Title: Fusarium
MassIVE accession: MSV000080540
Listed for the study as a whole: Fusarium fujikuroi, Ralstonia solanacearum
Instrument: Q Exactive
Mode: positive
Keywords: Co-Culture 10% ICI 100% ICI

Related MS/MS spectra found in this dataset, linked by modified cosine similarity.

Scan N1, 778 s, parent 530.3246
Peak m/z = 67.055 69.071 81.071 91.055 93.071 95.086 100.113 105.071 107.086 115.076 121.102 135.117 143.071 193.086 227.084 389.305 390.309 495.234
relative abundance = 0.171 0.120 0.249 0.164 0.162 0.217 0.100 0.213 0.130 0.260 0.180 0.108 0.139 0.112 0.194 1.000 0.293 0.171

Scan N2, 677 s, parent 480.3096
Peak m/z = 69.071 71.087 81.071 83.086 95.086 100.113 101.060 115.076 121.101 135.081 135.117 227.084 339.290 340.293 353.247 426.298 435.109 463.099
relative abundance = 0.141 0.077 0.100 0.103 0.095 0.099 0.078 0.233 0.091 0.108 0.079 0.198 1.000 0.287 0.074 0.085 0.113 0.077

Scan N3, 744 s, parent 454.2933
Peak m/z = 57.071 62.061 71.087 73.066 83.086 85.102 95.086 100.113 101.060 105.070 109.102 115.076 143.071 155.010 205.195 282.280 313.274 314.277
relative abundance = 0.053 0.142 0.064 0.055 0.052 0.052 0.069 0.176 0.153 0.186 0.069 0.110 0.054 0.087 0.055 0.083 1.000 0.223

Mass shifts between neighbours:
N2 to N1: +50.015, +C4H2
N3 to N2: +26.016, +C2H2

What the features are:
N1: Fragments are those of a lysophosphatidylethanolamine. Mass fits LPE 22:4, C27H48NO7P, as [M+H]+.
N2: [M+H]+ of LPE 18:1, C23H46NO7P (rule-based lipid annotation). Double-bond position and branching are not determined.
N3: [M+H]+ of LPE 16:0, C21H44NO7P (rule-based lipid annotation).
